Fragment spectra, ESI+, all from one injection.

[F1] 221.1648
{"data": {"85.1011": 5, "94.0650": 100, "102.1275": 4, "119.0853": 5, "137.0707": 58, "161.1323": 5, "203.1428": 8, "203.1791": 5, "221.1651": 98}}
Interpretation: Likely formula C13H20N2O ([M+H]+, ion C13H21N2O+). Class: Benzene and substituted derivatives. Estimated probability 1.00. Eluted at 9.0 min.
Annotated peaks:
221.1651 C13H21N2O+ precursor
161.1323 C12H17+ (loss of CH4N2O)
137.0707 C7H9N2O+ (loss of C6H12)
119.0853 C9H11+ (loss of C4H10N2O)
102.1275 C6H16N+ (loss of C7H5NO)
94.0650 C6H8N+ (loss of C7H13NO)
85.1011 C6H13+ (loss of C7H8N2O)

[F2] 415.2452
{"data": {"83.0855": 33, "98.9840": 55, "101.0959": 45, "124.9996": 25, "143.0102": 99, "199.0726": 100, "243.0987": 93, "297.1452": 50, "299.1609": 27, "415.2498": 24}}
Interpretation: C18H39O8P, [M+H]+: CCCCOCCOP(=O)(OCCOCCCC)OCCOCCC(C)O or an isomer (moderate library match). Eluted at 9.0 min.
Annotated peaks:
415.2498 C18H40O8P+ precursor
299.1609 C12H28O6P+ (loss of C6H12O2)
297.1452 C12H26O6P+ (loss of C6H14O2)
243.0987 C8H20O6P+ (loss of C10H20O2)
199.0726 C6H16O5P+
143.0102 C2H8O5P+
124.9996 C2H6O4P+
101.0959 C6H13O+
98.9840 H4O4P+
83.0855 C6H11+

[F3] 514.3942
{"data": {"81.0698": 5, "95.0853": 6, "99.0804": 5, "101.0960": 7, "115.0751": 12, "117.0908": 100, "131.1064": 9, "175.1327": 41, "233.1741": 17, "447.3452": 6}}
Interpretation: Likely formula C25H52O9 ([M+NH4]+, ion C25H56NO9+). Class: Organooxygen compounds. Estimated probability 0.94. Eluted at 9.0 min.
Annotated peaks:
233.1741 C12H25O4+
175.1327 C9H19O3+
131.1064 C7H15O2+
117.0908 C6H13O2+
115.0751 C6H11O2+
101.0960 C6H13O+
99.0804 C6H11O+
95.0853 C7H11+
81.0698 C6H9+

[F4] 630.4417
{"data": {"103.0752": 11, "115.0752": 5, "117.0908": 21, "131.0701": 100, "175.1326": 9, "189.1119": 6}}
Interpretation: Likely formula C30H60O12 ([M+NH4]+, ion C30H64NO12+). Estimated probability 0.96. Eluted at 9.1 min.
Possible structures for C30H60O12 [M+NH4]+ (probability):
CC(O)COC(C)COC(C)COC(C)COC(C)COC(C)COC(C)COC(C)COC(C)COC(C)C(=O)O (in silico), p=0.09
CC(O)COC(C)COC(C)COC(C)COC(C)COC(C)COC(C)COC(C)COC(C)COCCC(=O)O, p=0.06
other, p=0.85
Annotated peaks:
189.1119 C9H17O4+
175.1326 C9H19O3+
131.0701 C6H11O3+
117.0908 C6H13O2+
115.0752 C6H11O2+
103.0752 C5H11O2+

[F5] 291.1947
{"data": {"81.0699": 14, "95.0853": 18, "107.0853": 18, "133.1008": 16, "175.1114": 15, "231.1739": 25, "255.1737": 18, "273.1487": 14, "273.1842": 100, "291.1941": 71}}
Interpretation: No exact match. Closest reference: parthenolide, C=C1C(=O)OC2C1CCC(C)=CCCC1(C)OC21 ([M+H]+ 249.1485), shifted by +42.0470 (+C3H6). So [M+H]+ of C18H26O3. The scaffold is a hypothesis. Eluted at 9.1 min.
Annotated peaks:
291.1941 C18H27O3+ precursor
273.1842 C18H25O2+ (loss of H2O)
255.1737 C18H23O+ (loss of 2 H2O)
231.1739 C16H23O+ (loss of C2H4O2)
175.1114 C12H15O+ (loss of C6H12O2)
107.0853 C8H11+ (loss of C10H16O3)
95.0853 C7H11+ (loss of C11H16O3)
81.0699 C6H9+

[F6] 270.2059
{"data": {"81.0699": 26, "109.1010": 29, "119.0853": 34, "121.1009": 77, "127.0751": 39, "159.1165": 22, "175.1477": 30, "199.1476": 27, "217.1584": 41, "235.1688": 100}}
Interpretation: Likely formula C15H24O3 ([M+NH4]+, ion C15H28NO3+). Estimated probability 0.98. Eluted at 9.1 min.
Annotated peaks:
235.1688 C15H23O2+ (loss of H2O + NH3)
217.1584 C15H21O+ (loss of 2 H2O + NH3)
199.1476 C15H19+ (loss of H9NO3)
175.1477 C13H19+ (loss of C2H9NO3)
127.0751 C7H11O2+ (loss of C8H17NO)
119.0853 C9H11+ (loss of C6H17NO3)
109.1010 C8H13+ (loss of C7H15NO3)
81.0699 C6H9+ (loss of C9H19NO3)

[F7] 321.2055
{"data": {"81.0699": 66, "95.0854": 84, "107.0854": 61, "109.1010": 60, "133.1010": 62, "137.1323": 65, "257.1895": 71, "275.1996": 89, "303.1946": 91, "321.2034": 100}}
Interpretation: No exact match. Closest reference: a known compound, C=C1CCC2C(C)(C(=O)O)CCCC2(C)C1CCC(=CCO)CO ([M+H-H2O]+ 319.2268), shifted by +1.9793 (+O -CH2). Ion formula C19H29O4+. The scaffold is a hypothesis. Eluted at 9.1 min.
Annotated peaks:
321.2034 C19H29O4+ precursor
303.1946 C19H27O3+ (loss of H2O)
275.1996 C18H27O2+ (loss of CH2O2)
257.1895 C18H25O+ (loss of CH2O2 + H2O)
109.1010 C8H13+
107.0854 C8H11+
95.0854 C7H11+
81.0699 C6H9+

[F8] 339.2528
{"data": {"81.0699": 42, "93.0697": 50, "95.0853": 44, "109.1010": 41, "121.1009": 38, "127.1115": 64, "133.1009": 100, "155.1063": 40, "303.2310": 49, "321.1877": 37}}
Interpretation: The ion is C20H35O4+. Estimated probability 0.99. Eluted at 9.1 min.
Annotated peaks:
303.2310 C20H31O2+ (loss of 2 H2O)
155.1063 C9H15O2+ (loss of C11H20O2)
127.1115 C8H15O+
109.1010 C8H13+
95.0853 C7H11+
93.0697 C7H9+
81.0699 C6H9+

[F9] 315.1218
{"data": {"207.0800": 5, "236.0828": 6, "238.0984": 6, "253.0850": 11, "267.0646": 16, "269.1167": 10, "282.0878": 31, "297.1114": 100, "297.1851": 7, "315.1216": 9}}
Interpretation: Likely formula C18H18O5 ([M+H]+, ion C18H19O5+). Estimated probability 0.98. Eluted at 9.1 min.
Annotated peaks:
315.1216 C18H19O5+ precursor
297.1114 C18H17O4+ (loss of H2O)
282.0878 C17H14O4+•
269.1167 C17H17O3+ (loss of CH2O2)
267.0646 C16H11O4+ (loss of C2H8O)
253.0850 C16H13O3+ (loss of C2H6O2)
207.0800 C15H11O+ (loss of C3H8O4)

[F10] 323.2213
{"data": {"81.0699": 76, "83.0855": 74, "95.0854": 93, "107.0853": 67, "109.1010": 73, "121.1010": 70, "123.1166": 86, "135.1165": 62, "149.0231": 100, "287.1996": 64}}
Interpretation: The ion is C19H31O4+. Estimated probability 0.99. Eluted at 9.2 min.
Annotated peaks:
287.1996 C19H27O2+ (loss of 2 H2O)
149.0231 C8H5O3+ (loss of C11H26O)
135.1165 C10H15+ (loss of C9H16O4)
123.1166 C9H15+
109.1010 C8H13+
107.0853 C8H11+
95.0854 C7H11+
83.0855 C6H11+
81.0699 C6H9+

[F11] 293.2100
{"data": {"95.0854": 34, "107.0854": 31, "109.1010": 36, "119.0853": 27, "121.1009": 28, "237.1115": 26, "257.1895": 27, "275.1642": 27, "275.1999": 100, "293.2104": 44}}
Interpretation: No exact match. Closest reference: 6-Oxocativic acid, CC1=CC(=O)C2C(C)(C)CCCC2(C)C1CCC(C)CC(=O)O ([M+H]+ 321.2424), shifted by -28.0313 (-C2H4). That gives C18H28O3 ([M+H]+). The formula is firmer than the structure. Eluted at 9.2 min.
Annotated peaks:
293.2104 C18H29O3+ precursor
275.1999 C18H27O2+ (loss of H2O)
257.1895 C18H25O+ (loss of 2 H2O)
119.0853 C9H11+ (loss of C9H18O3)
109.1010 C8H13+ (loss of C10H16O3)
107.0854 C8H11+ (loss of C10H18O3)
95.0854 C7H11+ (loss of C11H18O3)

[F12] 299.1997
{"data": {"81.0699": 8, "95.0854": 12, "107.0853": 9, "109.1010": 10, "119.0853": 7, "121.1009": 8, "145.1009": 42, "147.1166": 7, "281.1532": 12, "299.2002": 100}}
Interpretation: The ion is C20H27O2+. Estimated probability 1.00. Eluted at 9.3 min.
Annotated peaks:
299.2002 C20H27O2+ precursor
147.1166 C11H15+ (loss of C9H12O2)
119.0853 C9H11+ (loss of C11H16O2)
109.1010 C8H13+ (loss of C12H14O2)
107.0853 C8H11+ (loss of C12H16O2)
95.0854 C7H11+
81.0699 C6H9+

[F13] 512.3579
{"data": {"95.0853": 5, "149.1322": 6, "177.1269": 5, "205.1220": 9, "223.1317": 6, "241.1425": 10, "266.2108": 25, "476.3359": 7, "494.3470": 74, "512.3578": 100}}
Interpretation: Likely formula C28H49NO7 ([M+H]+, ion C28H50NO7+). Estimated probability 0.85. Eluted at 9.3 min.
Annotated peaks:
512.3578 C28H50NO7+ precursor
494.3470 C28H48NO6+ (loss of H2O)
476.3359 C28H46NO5+ (loss of 2 H2O)
266.2108 C16H28NO2+
241.1425 C13H21O4+
223.1317 C13H19O3+
205.1220 C13H17O2+
177.1269 C12H17O+
149.1322 C11H17+
95.0853 C7H11+

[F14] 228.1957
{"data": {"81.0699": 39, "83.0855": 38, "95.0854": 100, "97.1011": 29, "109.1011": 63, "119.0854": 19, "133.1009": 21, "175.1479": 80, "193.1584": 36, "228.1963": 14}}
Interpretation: The ion is C13H26NO2+. Class: Fatty Acyls. Estimated probability 1.00. Eluted at 9.3 min.
Annotated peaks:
228.1963 C13H26NO2+ precursor
193.1584 C13H21O+ (loss of H2O + NH3)
175.1479 C13H19+ (loss of 2 H2O + NH3)
119.0854 C9H11+ (loss of C4H15NO2)
109.1011 C8H13+ (loss of C5H13NO2)
97.1011 C7H13+ (loss of C6H13NO2)
95.0854 C7H11+ (loss of C6H15NO2)
83.0855 C6H11+ (loss of C7H15NO2)
81.0699 C6H9+ (loss of C7H17NO2)

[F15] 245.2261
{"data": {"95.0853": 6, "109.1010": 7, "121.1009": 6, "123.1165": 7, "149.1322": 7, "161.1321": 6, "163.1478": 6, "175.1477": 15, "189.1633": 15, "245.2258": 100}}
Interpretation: The ion is C18H29+. Estimated probability 1.00. Eluted at 9.4 min.
Annotated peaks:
245.2258 C18H29+ precursor
189.1633 C14H21+ (loss of C4H8)
175.1477 C13H19+ (loss of C5H10)
163.1478 C12H19+ (loss of C6H10)
161.1321 C12H17+ (loss of C6H12)
149.1322 C11H17+ (loss of C7H12)
123.1165 C9H15+ (loss of C9H14)
109.1010 C8H13+ (loss of C10H16)
95.0853 C7H11+ (loss of C11H18)

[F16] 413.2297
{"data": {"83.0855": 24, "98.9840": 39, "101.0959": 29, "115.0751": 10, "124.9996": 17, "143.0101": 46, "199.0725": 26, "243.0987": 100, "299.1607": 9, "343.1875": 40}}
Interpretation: Likely formula C18H37O8P ([M+H]+, ion C18H38O8P+). Estimated probability 0.93. Eluted at 9.4 min.
Annotated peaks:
343.1875 C14H32O7P+ (loss of C4H6O)
299.1607 C12H28O6P+ (loss of C6H10O2)
243.0987 C8H20O6P+ (loss of C10H18O2)
199.0725 C6H16O5P+
143.0101 C2H8O5P+
124.9996 C2H6O4P+
115.0751 C6H11O2+
101.0959 C6H13O+
98.9840 H4O4P+
83.0855 C6H11+

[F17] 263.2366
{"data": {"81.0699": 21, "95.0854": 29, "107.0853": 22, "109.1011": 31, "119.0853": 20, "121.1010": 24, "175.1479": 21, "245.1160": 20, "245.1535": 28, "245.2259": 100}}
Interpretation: The ion is C18H31O+. Class: Fatty Acyls. Estimated probability 1.00. Eluted at 9.4 min.
Annotated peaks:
245.2259 C18H29+ (loss of H2O)
175.1479 C13H19+ (loss of C5H12O)
119.0853 C9H11+ (loss of C9H20O)
109.1011 C8H13+ (loss of C10H18O)
107.0853 C8H11+ (loss of C10H20O)
95.0854 C7H11+ (loss of C11H20O)
81.0699 C6H9+ (loss of C12H22O)

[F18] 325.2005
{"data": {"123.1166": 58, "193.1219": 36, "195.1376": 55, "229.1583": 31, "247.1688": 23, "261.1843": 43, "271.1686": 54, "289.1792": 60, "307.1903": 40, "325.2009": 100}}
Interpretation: The ion is C18H29O5+. Estimated probability 1.00. Eluted at 9.4 min.
Annotated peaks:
325.2009 C18H29O5+ precursor
307.1903 C18H27O4+ (loss of H2O)
289.1792 C18H25O3+ (loss of 2 H2O)
271.1686 C18H23O2+ (loss of 3 H2O)
261.1843 C17H25O2+ (loss of CH2O2 + H2O)
247.1688 C16H23O2+ (loss of C2H6O3)
229.1583 C16H21O+ (loss of C2H8O4)
195.1376 C12H19O2+ (loss of C6H10O3)
193.1219 C12H17O2+ (loss of C6H12O3)
123.1166 C9H15+

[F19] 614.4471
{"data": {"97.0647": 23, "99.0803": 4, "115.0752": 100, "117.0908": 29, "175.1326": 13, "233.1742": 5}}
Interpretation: Likely formula C30H60O11 ([M+NH4]+, ion C30H64NO11+). Class: Organooxygen compounds. Estimated probability 0.96. Eluted at 9.4 min.
Possible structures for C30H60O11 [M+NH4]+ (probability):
CC(O)COC(C)COC(C)COC(C)COC(C)COC(C)COC(C)COC(C)COC(C)COCC1CO1 (in silico), p=0.14
CC(CO)OCC(C)OCC(C)OCC(C)OCC(C)OCC(C)OCC(C)OCC(C)OCC(C)OCC1CO1 (in silico), p=0.03
other, p=0.83
Annotated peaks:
233.1742 C12H25O4+
175.1326 C9H19O3+
117.0908 C6H13O2+
115.0752 C6H11O2+
99.0803 C6H11O+
97.0647 C6H9O+

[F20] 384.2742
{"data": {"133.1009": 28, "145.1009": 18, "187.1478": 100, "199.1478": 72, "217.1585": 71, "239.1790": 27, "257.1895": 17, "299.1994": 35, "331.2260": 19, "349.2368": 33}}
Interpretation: Likely formula C21H34O5 ([M+NH4]+, ion C21H38NO5+). Estimated probability 0.99. Eluted at 9.4 min.
Annotated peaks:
349.2368 C21H33O4+ (loss of H2O + NH3)
331.2260 C21H31O3+ (loss of 2 H2O + NH3)
299.1994 C20H27O2+ (loss of CH11NO3)
257.1895 C18H25O+ (loss of C3H13NO4)
239.1790 C18H23+ (loss of C3H15NO5)
199.1478 C15H19+ (loss of C6H19NO5)
187.1478 C14H19+ (loss of C7H19NO5)

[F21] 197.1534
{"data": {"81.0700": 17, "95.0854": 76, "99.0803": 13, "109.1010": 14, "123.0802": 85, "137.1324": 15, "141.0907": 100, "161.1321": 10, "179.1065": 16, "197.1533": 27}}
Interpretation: The ion is C12H21O2+. Estimated probability 1.00. Eluted at 9.4 min.
Annotated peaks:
197.1533 C12H21O2+ precursor
161.1321 C12H17+ (loss of 2 H2O)
141.0907 C8H13O2+ (loss of C4H8)
137.1324 C10H17+ (loss of C2H4O2)
123.0802 C8H11O+ (loss of C4H10O)
109.1010 C8H13+ (loss of C4H8O2)
99.0803 C6H11O+ (loss of C6H10O)
95.0854 C7H11+ (loss of C5H10O2)
81.0700 C6H9+ (loss of C6H12O2)

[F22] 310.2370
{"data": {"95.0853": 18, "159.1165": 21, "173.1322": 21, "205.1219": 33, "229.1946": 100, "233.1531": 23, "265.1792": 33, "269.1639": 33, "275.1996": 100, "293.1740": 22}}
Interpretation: Likely formula C18H28O3 ([M+NH4]+, ion C18H32NO3+). Estimated probability 0.95. Eluted at 9.5 min.
Annotated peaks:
275.1996 C18H27O2+ (loss of H2O + NH3)
265.1792 C16H25O3+ (loss of C2H7N)
233.1531 C15H21O2+ (loss of C3H11NO)
229.1946 C17H25+ (loss of CH7NO3)
95.0853 C7H11+

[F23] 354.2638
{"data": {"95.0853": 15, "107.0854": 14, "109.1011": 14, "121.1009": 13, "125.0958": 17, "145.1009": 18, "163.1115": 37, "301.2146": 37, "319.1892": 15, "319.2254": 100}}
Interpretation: Likely formula C20H32O4 ([M+NH4]+, ion C20H36NO4+). Estimated probability 0.99. Eluted at 9.5 min.
Annotated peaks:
319.2254 C20H31O3+ (loss of H2O + NH3)
163.1115 C11H15O+ (loss of C9H21NO3)
125.0958 C8H13O+
109.1011 C8H13+
107.0854 C8H11+
95.0853 C7H11+

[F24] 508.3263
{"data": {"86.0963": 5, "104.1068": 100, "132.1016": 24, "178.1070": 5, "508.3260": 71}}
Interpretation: The ion is C28H46NO7+. Estimated probability 0.93. Eluted at 9.5 min.
Annotated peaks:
508.3260 C28H46NO7+ precursor
178.1070 C7H16NO4+
132.1016 C6H14NO2+
104.1068 C5H14NO+
86.0963 C5H12N+

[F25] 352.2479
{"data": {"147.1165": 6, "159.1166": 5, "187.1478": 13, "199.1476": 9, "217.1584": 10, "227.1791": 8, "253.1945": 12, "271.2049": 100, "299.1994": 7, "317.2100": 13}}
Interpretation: Likely formula C20H30O4 ([M+NH4]+, ion C20H34NO4+). Estimated probability 0.95. Eluted at 9.5 min.
Possible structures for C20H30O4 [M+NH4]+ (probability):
CC12CCC3(C1)C(=O)CC1C(C)(C(=O)O)CCCC1(C)C3C(O)C2, p=0.06
CC12CCOC1C1C(=O)CC3C(C)(C(=O)O)CCCC3(C)C1CC2, p=0.05
other, p=0.89
Annotated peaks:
317.2100 C20H29O3+ (loss of H2O + NH3)
299.1994 C20H27O2+ (loss of 2 H2O + NH3)
271.2049 C19H27O+ (loss of CH7NO3)
253.1945 C19H25+ (loss of CH9NO4)
227.1791 C17H23+ (loss of C3H11NO4)
217.1584 C15H21O+ (loss of C5H13NO3)
187.1478 C14H19+ (loss of C6H15NO4)
147.1165 C11H15+

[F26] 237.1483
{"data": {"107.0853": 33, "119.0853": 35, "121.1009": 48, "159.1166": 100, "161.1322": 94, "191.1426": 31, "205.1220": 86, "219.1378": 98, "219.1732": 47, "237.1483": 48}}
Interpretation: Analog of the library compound (CC1=C(CCC(C)CC(=O)O)C2(C)CCCC(C)(C)C2C(=O)C1); mass difference -84.0939, -C6H12. Likely C14H20O3, observed as [M+H]+. The scaffold is a hypothesis. Eluted at 9.5 min.
Annotated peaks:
237.1483 C14H21O3+ precursor
219.1378 C14H19O2+ (loss of H2O)
191.1426 C13H19O+ (loss of CH2O2)
161.1322 C12H17+ (loss of C2H4O3)
119.0853 C9H11+ (loss of C5H10O3)
107.0853 C8H11+ (loss of C6H10O3)

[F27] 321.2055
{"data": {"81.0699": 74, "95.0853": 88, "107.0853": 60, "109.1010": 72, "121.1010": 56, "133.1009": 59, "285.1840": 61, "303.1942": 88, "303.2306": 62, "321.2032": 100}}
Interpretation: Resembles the [M+H-2H2O]+ spectrum of a known compound (CC1CCC2(CO)C(C(=O)O)=CCCC2C1(C)CCC(CO)CCO, m/z 319.2268); the precursor differs by +O -CH2. Ion formula C19H29O4+. The scaffold is a hypothesis. Eluted at 9.5 min.
Annotated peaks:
321.2032 C19H29O4+ precursor
303.1942 C19H27O3+ (loss of H2O)
285.1840 C19H25O2+ (loss of 2 H2O)
109.1010 C8H13+
107.0853 C8H11+
95.0853 C7H11+
81.0699 C6H9+

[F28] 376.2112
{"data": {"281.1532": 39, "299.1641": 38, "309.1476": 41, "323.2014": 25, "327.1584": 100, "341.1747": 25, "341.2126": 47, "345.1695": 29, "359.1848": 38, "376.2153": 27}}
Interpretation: Likely formula C21H26O5 ([M+NH4]+, ion C21H30NO5+). Estimated probability 0.98. Eluted at 9.5 min.
Annotated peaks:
376.2153 C21H30NO5+ precursor
359.1848 C21H27O5+ (loss of NH3)
345.1695 C20H25O5+ (loss of CH5N)
341.1747 C21H25O4+ (loss of H2O + NH3)
327.1584 C20H23O4+ (loss of CH7NO)
309.1476 C20H21O3+ (loss of CH9NO2)
299.1641 C19H23O3+ (loss of C2H7NO2)
281.1532 C19H21O2+ (loss of C2H9NO3)

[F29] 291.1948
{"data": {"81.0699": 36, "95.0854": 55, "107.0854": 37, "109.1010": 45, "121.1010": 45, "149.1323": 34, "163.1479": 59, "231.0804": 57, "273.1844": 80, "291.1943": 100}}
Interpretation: The ion is C18H27O3+. Estimated probability 0.97. Eluted at 9.5 min.
Possible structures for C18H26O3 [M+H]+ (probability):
15,16-bisnor-13-oxo-8(17),11Elabdadien-19-oic acid, C=C1CCC2C(C)(C(=O)O)CCCC2(C)C1C=CC(C)=O, p=0.19
other, p=0.81
Annotated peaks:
291.1943 C18H27O3+ precursor
273.1844 C18H25O2+ (loss of H2O)
163.1479 C12H19+ (loss of C6H8O3)
149.1323 C11H17+ (loss of C7H10O3)
109.1010 C8H13+ (loss of C10H14O3)
107.0854 C8H11+ (loss of C10H16O3)
95.0854 C7H11+ (loss of C11H16O3)
81.0699 C6H9+

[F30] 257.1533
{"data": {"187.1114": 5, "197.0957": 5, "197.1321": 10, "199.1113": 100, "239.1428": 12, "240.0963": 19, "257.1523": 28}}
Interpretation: The ion is C17H21O2+. Estimated probability 0.99. Eluted at 9.6 min.
Annotated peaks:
257.1523 C17H21O2+ precursor
239.1428 C17H19O+ (loss of H2O)
199.1113 C14H15O+ (loss of C3H6O)
197.1321 C15H17+ (loss of C2H4O2)
197.0957 C14H13O+ (loss of C3H8O)
187.1114 C13H15O+ (loss of C4H6O)

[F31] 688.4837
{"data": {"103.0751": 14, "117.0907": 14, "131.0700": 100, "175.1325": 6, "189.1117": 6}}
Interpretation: Likely formula C33H66O13 ([M+NH4]+, ion C33H70NO13+). Estimated probability 0.98. Eluted at 9.6 min.
Possible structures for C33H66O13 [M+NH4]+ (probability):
CC(O)COC(C)COC(C)COC(C)COC(C)COC(C)COC(C)COC(C)COC(C)COC(C)COC(C)C(=O)O (in silico), p=0.12
CC(O)COC(C)COC(C)COC(C)COC(C)COC(C)COC(C)COC(C)COC(C)COC(C)COCCC(=O)O, p=0.06
other, p=0.82
Annotated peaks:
189.1117 C9H17O4+
175.1325 C9H19O3+
131.0700 C6H11O3+
117.0907 C6H13O2+
103.0751 C5H11O2+

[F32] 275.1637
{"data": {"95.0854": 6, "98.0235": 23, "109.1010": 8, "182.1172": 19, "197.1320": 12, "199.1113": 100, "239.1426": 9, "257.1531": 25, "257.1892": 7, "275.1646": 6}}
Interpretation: Ion formula probably C17H23O3+. Estimated probability 0.86. Eluted at 9.6 min.
Annotated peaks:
275.1646 C17H23O3+ precursor
257.1531 C17H21O2+ (loss of H2O)
239.1426 C17H19O+ (loss of 2 H2O)
199.1113 C14H15O+ (loss of C3H8O2)
197.1320 C15H17+ (loss of C2H6O3)
109.1010 C8H13+ (loss of C9H10O3)
95.0854 C7H11+ (loss of C10H12O3)

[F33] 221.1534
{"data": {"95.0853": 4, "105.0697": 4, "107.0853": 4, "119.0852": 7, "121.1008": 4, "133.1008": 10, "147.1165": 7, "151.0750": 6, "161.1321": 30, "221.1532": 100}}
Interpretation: Level 3: related to the [M+H-H2O]+ ion of Walleminone, C=C1CC(O)C(O)C(C)C(=O)CC2C1CC2(C)C, with -CH2 (-14.0157 Da). That gives C14H21O2+. Treat the relationship as a lead only. Eluted at 9.6 min.
Annotated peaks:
221.1532 C14H21O2+ precursor
161.1321 C12H17+ (loss of C2H4O2)
151.0750 C9H11O2+ (loss of C5H10)
147.1165 C11H15+ (loss of C3H6O2)
119.0852 C9H11+ (loss of C5H10O2)
107.0853 C8H11+ (loss of C6H10O2)
105.0697 C8H9+ (loss of C6H12O2)
95.0853 C7H11+ (loss of C7H10O2)

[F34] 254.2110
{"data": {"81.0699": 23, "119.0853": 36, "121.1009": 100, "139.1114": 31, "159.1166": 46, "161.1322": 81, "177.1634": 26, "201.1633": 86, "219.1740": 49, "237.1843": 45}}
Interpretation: The ion is C15H28NO2+. Estimated probability 1.00. Eluted at 9.6 min.
Annotated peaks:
237.1843 C15H25O2+ (loss of NH3)
219.1740 C15H23O+ (loss of H2O + NH3)
201.1633 C15H21+ (loss of 2 H2O + NH3)
177.1634 C13H21+ (loss of C2H7NO2)
161.1322 C12H17+ (loss of C3H11NO2)
139.1114 C9H15O+ (loss of C6H13NO)
119.0853 C9H11+ (loss of C6H17NO2)
81.0699 C6H9+ (loss of C9H19NO2)

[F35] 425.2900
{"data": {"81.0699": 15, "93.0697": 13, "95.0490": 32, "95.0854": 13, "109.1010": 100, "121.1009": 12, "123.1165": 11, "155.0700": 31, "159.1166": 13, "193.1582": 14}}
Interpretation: Likely formula C24H40O6 ([M+H]+, ion C24H41O6+). Estimated probability 0.95. Eluted at 9.6 min.
Annotated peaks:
193.1582 C13H21O+
155.0700 C8H11O3+
123.1165 C9H15+
109.1010 C8H13+
95.0854 C7H11+
95.0490 C6H7O+
93.0697 C7H9+
81.0699 C6H9+

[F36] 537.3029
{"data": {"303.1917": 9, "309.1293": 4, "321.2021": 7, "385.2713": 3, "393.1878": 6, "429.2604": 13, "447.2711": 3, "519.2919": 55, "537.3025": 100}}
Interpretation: Likely formula C27H46O9 ([M+Na]+, ion C27H46NaO9+). Estimated probability 0.98. Eluted at 9.6 min.
Annotated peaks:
537.3025 C27H46NaO9+ precursor
519.2919 C27H44NaO8+ (loss of H2O)
447.2711 C24H40NaO6+ (loss of C3H6O3)
429.2604 C24H38NaO5+ (loss of C3H8O4)
393.1878 C19H30NaO7+ (loss of C8H16O2)
385.2713 C23H38NaO3+ (loss of C4H8O6)
321.2021 C17H30NaO4+
303.1917 C17H28NaO3+

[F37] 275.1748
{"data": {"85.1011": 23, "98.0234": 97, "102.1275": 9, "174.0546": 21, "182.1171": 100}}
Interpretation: Likely formula C16H22N2O2 ([M+H]+, ion C16H23N2O2+). Class: Benzene and substituted derivatives. Estimated probability 0.96. Eluted at 9.6 min.
Annotated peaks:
182.1171 C10H16NO2+ (loss of C6H7N)
174.0546 C10H8NO2+ (loss of C6H15N)
102.1275 C6H16N+ (loss of C10H7NO2)
98.0234 C4H4NO2+ (loss of C12H19N)
85.1011 C6H13+ (loss of C10H10N2O2)

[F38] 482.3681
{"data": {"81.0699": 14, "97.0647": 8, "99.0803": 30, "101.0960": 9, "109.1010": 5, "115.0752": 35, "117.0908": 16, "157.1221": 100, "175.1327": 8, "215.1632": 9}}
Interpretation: Likely formula C24H48O8 ([M+NH4]+, ion C24H52NO8+). Estimated probability 0.94. Eluted at 9.7 min.
Annotated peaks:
215.1632 C12H23O3+
175.1327 C9H19O3+
157.1221 C9H17O2+
117.0908 C6H13O2+
115.0752 C6H11O2+
109.1010 C8H13+
101.0960 C6H13O+
99.0803 C6H11O+
97.0647 C6H9O+
81.0699 C6H9+
